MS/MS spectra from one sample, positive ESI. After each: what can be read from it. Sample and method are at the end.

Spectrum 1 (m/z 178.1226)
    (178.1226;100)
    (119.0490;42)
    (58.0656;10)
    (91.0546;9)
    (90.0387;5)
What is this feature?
Composition C11H16NO+; not identified further. Retention 306 s.
Annotated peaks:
m/z 178.1226 C11H16NO+ (precursor)
m/z 119.0490 C8H7O+ loss of C3H9N
m/z 91.0546 C7H7+ loss of C4H9NO
m/z 58.0656 C3H8N+ loss of C8H8O
Chance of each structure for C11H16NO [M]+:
(3-formylphenyl)methyl-trimethylazanium, C[N+](C)(C)Cc1cccc(C=O)c1, p=0.34
(2-formylphenyl)methyl-trimethylazanium, C[N+](C)(C)Cc1ccccc1C=O, p=0.27
trimethyl(phenacyl)azanium, C[N+](C)(C)CC(=O)c1ccccc1, p=0.16
(4-formylphenyl)methyl-trimethylazanium, C[N+](C)(C)Cc1ccc(C=O)cc1, p=0.04
not listed, p=0.19

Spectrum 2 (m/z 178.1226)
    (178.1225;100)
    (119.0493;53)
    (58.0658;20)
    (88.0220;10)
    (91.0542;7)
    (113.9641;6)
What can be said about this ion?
Composition C11H16NO+; not identified further. Retention 348 s.
Annotated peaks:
m/z 178.1225 C11H16NO+ (precursor)
m/z 119.0493 C8H7O+ loss of C3H9N
m/z 91.0542 C7H7+ loss of C4H9NO
m/z 58.0658 C3H8N+ loss of C8H8O
Chance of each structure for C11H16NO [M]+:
(3-formylphenyl)methyl-trimethylazanium, C[N+](C)(C)Cc1cccc(C=O)c1, p=0.34
(2-formylphenyl)methyl-trimethylazanium, C[N+](C)(C)Cc1ccccc1C=O, p=0.27
trimethyl(phenacyl)azanium, C[N+](C)(C)CC(=O)c1ccccc1, p=0.16
(4-formylphenyl)methyl-trimethylazanium, C[N+](C)(C)Cc1ccc(C=O)cc1, p=0.04
not listed, p=0.19

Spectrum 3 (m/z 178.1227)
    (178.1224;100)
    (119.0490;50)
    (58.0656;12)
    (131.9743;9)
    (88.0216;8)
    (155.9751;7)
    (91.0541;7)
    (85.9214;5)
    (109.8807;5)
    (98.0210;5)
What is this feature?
Composition C11H16NO+; not identified further. Retention 370 s.
Annotated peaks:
m/z 178.1224 C11H16NO+ (precursor)
m/z 119.0490 C8H7O+ loss of C3H9N
m/z 91.0541 C7H7+ loss of C4H9NO
m/z 58.0656 C3H8N+ loss of C8H8O
Chance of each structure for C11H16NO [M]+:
trimethyl(phenacyl)azanium, C[N+](C)(C)CC(=O)c1ccccc1, p=0.23
(3-formylphenyl)methyl-trimethylazanium, C[N+](C)(C)Cc1cccc(C=O)c1, p=0.18
(2-formylphenyl)methyl-trimethylazanium, C[N+](C)(C)Cc1ccccc1C=O, p=0.17
(4-formylphenyl)methyl-trimethylazanium, C[N+](C)(C)Cc1ccc(C=O)cc1, p=0.04
not listed, p=0.38

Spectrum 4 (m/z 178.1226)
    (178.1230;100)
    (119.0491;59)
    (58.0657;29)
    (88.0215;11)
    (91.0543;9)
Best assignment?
Composition C11H16NO+; not identified further. Retention 327 s.
Annotated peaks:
m/z 178.1230 C11H16NO+ (precursor)
m/z 119.0491 C8H7O+ loss of C3H9N
m/z 91.0543 C7H7+ loss of C4H9NO
m/z 58.0657 C3H8N+ loss of C8H8O
Chance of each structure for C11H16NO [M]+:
(3-formylphenyl)methyl-trimethylazanium, C[N+](C)(C)Cc1cccc(C=O)c1, p=0.34
(2-formylphenyl)methyl-trimethylazanium, C[N+](C)(C)Cc1ccccc1C=O, p=0.27
trimethyl(phenacyl)azanium, C[N+](C)(C)CC(=O)c1ccccc1, p=0.16
(4-formylphenyl)methyl-trimethylazanium, C[N+](C)(C)Cc1ccc(C=O)cc1, p=0.04
not listed, p=0.19

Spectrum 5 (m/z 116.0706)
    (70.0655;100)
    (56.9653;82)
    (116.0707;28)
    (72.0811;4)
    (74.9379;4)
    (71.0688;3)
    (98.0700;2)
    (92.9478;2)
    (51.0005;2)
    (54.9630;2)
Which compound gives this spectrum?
Proline, O=C(O)C1CCCN1; C5H9NO2, [M+H]+. No standard was run. Retention 316 s.
Annotated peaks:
m/z 116.0707 C5H10NO2+ (precursor)
m/z 70.0655 C4H8N+ pyrrolinium (proline/pyrrolidine immonium)
Chance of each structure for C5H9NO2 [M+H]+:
Proline, O=C(O)C1CCCN1, p=0.93
not listed, p=0.07

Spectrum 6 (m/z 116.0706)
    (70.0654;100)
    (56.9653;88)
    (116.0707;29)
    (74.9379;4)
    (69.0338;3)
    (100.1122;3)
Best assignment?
Proline, O=C(O)C1CCCN1; C5H9NO2, [M+H]+. No standard was run. Retention 372 s.
Annotated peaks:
m/z 116.0707 C5H10NO2+ (precursor)
m/z 70.0654 C4H8N+ pyrrolinium (proline/pyrrolidine immonium)
Chance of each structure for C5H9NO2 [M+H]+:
Proline, O=C(O)C1CCCN1, p=0.93
not listed, p=0.07

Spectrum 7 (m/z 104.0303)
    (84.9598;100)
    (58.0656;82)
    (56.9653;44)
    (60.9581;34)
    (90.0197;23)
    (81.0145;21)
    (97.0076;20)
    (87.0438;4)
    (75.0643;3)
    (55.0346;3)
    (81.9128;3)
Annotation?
Unassigned. Retention 295 s.

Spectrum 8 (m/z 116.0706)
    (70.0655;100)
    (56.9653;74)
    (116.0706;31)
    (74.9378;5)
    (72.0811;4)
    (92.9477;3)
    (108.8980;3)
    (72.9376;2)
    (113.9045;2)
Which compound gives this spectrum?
Proline, O=C(O)C1CCCN1; C5H9NO2, [M+H]+. No standard was run. Class: Carboxylic acids and derivatives. Retention 304 s.
Annotated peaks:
m/z 116.0706 C5H10NO2+ (precursor)
m/z 72.0811 C4H10N+ loss of CO2
m/z 70.0655 C4H8N+ pyrrolinium (proline/pyrrolidine immonium)
Chance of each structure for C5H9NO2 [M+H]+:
Proline, O=C(O)C1CCCN1, p=0.93
not listed, p=0.07

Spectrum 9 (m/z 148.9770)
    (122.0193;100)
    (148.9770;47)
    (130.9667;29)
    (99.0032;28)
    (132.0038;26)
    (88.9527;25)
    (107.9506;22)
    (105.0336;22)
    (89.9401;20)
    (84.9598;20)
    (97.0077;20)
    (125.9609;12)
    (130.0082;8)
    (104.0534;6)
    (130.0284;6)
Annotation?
No confident match or formula. Retention 349 s.

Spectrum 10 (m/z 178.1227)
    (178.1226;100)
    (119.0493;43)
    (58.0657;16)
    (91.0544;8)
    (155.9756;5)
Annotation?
Composition C11H16NO+; not identified further. Class: Benzene and substituted derivatives. Retention 337 s.
Annotated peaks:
m/z 178.1226 C11H16NO+ (precursor)
m/z 119.0493 C8H7O+ loss of C3H9N
m/z 91.0544 C7H7+ loss of C4H9NO
m/z 58.0657 C3H8N+ loss of C8H8O
Chance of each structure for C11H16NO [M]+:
(3-formylphenyl)methyl-trimethylazanium, C[N+](C)(C)Cc1cccc(C=O)c1, p=0.34
(2-formylphenyl)methyl-trimethylazanium, C[N+](C)(C)Cc1ccccc1C=O, p=0.27
trimethyl(phenacyl)azanium, C[N+](C)(C)CC(=O)c1ccccc1, p=0.16
(4-formylphenyl)methyl-trimethylazanium, C[N+](C)(C)Cc1ccc(C=O)cc1, p=0.04
not listed, p=0.19

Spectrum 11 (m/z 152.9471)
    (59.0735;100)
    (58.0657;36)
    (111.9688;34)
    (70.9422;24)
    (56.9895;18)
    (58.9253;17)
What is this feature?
Unassigned. Retention 342 s.

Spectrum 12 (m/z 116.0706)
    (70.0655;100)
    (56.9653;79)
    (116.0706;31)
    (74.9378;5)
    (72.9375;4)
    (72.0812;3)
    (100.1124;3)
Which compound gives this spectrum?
Proline, O=C(O)C1CCCN1; C5H9NO2, [M+H]+. No standard was run. Class: Carboxylic acids and derivatives. Retention 338 s.
Annotated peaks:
m/z 116.0706 C5H10NO2+ (precursor)
m/z 70.0655 C4H8N+ pyrrolinium (proline/pyrrolidine immonium)
Chance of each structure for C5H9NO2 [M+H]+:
Proline, O=C(O)C1CCCN1, p=0.93
not listed, p=0.07

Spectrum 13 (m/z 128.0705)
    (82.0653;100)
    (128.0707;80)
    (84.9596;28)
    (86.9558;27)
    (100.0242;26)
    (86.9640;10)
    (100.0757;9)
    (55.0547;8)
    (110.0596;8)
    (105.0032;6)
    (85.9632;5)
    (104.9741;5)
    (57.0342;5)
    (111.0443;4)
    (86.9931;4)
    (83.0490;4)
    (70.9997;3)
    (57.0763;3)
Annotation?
Composition C6H10NO2+; not identified further. Retention 300 s.
Annotated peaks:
m/z 128.0707 C6H10NO2+ (precursor)
m/z 111.0443 C6H7O2+ loss of NH3
m/z 110.0596 C6H8NO+ loss of H2O
m/z 100.0757 C5H10NO+ loss of CO
m/z 83.0490 C5H7O+ loss of CH3NO
m/z 82.0653 C5H8N+ loss of CH2O2
m/z 57.0342 C3H5O+ loss of C3H5NO
m/z 55.0547 C4H7+ loss of C2H3NO2

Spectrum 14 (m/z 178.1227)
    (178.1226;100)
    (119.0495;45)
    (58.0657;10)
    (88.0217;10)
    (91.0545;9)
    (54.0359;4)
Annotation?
Composition C11H16NO+; not identified further. Retention 359 s.
Annotated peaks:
m/z 178.1226 C11H16NO+ (precursor)
m/z 119.0495 C8H7O+ loss of C3H9N
m/z 91.0545 C7H7+ loss of C4H9NO
m/z 58.0657 C3H8N+ loss of C8H8O
Chance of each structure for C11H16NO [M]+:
(3-formylphenyl)methyl-trimethylazanium, C[N+](C)(C)Cc1cccc(C=O)c1, p=0.34
(2-formylphenyl)methyl-trimethylazanium, C[N+](C)(C)Cc1ccccc1C=O, p=0.27
trimethyl(phenacyl)azanium, C[N+](C)(C)CC(=O)c1ccccc1, p=0.16
(4-formylphenyl)methyl-trimethylazanium, C[N+](C)(C)Cc1ccc(C=O)cc1, p=0.04
not listed, p=0.19

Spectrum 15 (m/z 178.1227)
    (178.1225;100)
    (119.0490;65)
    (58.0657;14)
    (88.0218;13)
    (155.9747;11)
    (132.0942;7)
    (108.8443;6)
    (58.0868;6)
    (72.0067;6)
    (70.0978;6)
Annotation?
Composition C11H16NO+; not identified further. Retention 317 s.
Annotated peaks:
m/z 178.1225 C11H16NO+ (precursor)
m/z 132.0942 C10H12+•
m/z 119.0490 C8H7O+ loss of C3H9N
m/z 58.0657 C3H8N+ loss of C8H8O
Chance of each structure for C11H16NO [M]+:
trimethyl(phenacyl)azanium, C[N+](C)(C)CC(=O)c1ccccc1, p=0.25
(2-formylphenyl)methyl-trimethylazanium, C[N+](C)(C)Cc1ccccc1C=O, p=0.11
trimethyl-(4-methylbenzoyl)azanium, Cc1ccc(C(=O)[N+](C)(C)C)cc1, p=0.05
not listed, p=0.59

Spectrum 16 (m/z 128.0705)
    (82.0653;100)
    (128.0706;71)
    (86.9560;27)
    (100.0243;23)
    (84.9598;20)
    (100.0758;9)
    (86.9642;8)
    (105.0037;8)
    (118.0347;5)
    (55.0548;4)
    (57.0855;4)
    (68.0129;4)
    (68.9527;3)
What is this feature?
Composition C6H10NO2+; not identified further. Retention 312 s.
Annotated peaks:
m/z 128.0706 C6H10NO2+ (precursor)
m/z 100.0758 C5H10NO+ loss of CO
m/z 82.0653 C5H8N+ loss of CH2O2
m/z 55.0548 C4H7+ loss of C2H3NO2

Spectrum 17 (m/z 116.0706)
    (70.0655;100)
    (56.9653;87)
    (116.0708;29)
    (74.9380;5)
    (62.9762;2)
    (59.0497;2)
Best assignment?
Proline, O=C(O)C1CCCN1; C5H9NO2, [M+H]+. No standard was run. Class: Carboxylic acids and derivatives. Retention 361 s.
Annotated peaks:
m/z 116.0708 C5H10NO2+ (precursor)
m/z 70.0655 C4H8N+ pyrrolinium (proline/pyrrolidine immonium)
Chance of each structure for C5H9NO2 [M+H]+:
Proline, O=C(O)C1CCCN1, p=0.93
not listed, p=0.07

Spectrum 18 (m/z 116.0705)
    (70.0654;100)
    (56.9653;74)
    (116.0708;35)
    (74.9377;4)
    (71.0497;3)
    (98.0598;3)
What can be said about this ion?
Proline, O=C(O)C1CCCN1; C5H9NO2, [M+H]+. No standard was run. Retention 327 s.
Annotated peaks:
m/z 116.0708 C5H10NO2+ (precursor)
m/z 70.0654 C4H8N+ pyrrolinium (proline/pyrrolidine immonium)
Chance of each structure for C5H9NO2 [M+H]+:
Proline, O=C(O)C1CCCN1, p=0.93
not listed, p=0.07

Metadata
This injection: blank or medium control
